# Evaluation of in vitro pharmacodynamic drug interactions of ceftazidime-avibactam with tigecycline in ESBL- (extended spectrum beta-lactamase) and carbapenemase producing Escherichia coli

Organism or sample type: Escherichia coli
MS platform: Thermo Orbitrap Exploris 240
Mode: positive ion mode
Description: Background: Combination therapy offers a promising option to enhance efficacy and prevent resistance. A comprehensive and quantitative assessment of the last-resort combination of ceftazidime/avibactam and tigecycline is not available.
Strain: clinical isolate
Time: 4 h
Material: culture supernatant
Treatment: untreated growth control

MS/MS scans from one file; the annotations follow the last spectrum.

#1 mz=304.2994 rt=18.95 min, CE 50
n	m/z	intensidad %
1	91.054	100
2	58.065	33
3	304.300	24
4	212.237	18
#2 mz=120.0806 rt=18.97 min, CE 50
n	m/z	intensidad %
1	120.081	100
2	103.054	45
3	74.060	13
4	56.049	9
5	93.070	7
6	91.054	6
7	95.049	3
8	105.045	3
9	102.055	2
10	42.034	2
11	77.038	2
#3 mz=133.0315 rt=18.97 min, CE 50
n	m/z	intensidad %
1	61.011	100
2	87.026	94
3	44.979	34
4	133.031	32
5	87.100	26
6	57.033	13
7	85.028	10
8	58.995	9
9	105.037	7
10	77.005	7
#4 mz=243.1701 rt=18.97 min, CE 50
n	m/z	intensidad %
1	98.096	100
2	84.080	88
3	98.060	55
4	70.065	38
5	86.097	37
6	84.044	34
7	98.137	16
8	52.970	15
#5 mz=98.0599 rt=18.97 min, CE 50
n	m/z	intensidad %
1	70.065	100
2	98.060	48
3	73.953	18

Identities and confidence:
1 (304.2994): Ion formula C21H38N+; adduct and structure open. Class: Benzene and substituted derivatives. (p = 1.00).
Peak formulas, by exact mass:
- 304.300 = C21H38N+ precursor
- 212.237 = C14H30N+ loss of C7H8
- 91.054 = C7H7+
- 58.065 = C3H8N+
2 (120.0806): Ion formula C8H10N+; adduct and structure open. May be an in-source fragment. (p = 1.00).
Peak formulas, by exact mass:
- 120.081 = C8H10N+ precursor
- 103.054 = C8H7+ loss of NH3
- 93.070 = C7H9+ loss of HCN
- 91.054 = C7H7+ loss of CH3N
- 56.049 = C3H6N+ loss of C5H4
3 (133.0315): Ion formula C5H9O2S+; adduct and structure open.
Peak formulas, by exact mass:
- 133.031 = C5H9O2S+ precursor
- 105.037 = C4H9OS+ loss of CO
- 87.026 = C4H7S+ loss of CH2O2
- 85.028 = C4H5O2+ loss of CH4S
- 77.005 = C2H5OS+ loss of C3H4O
- 61.011 = C2H5S+ loss of C3H4O2
- 58.995 = C2H3S+ loss of C3H6O2
- 57.033 = C3H5O+ loss of C2H4OS
- 44.979 = CHS+ loss of C4H8O2
4 (243.1701): Ion formula C12H23N2O3+; adduct and structure open.
Peak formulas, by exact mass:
- 98.096 = C6H12N+ loss of C6H11NO3
- 98.060 = C5H8NO+ loss of C7H15NO2
- 86.097 = C5H12N+ loss of C7H11NO3
- 84.080 = C5H10N+ loss of C7H13NO3
- 84.044 = C4H6NO+ loss of C8H17NO2
- 70.065 = C4H8N+ loss of C8H15NO3
5 (98.0599): Ion formula C5H8NO+; adduct and structure open. (p = 1.00).
Peak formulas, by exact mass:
- 98.060 = C5H8NO+ precursor
- 70.065 = C4H8N+ loss of CO
Possible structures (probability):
- Proline, O=C(O)C1CCCN1 as [M+H-H2O]+ (0.06)
- 3-prop-2-enylaziridin-2-one, C=CCC1NC1=O as [M+H]+ (0.04)
- other (0.90)
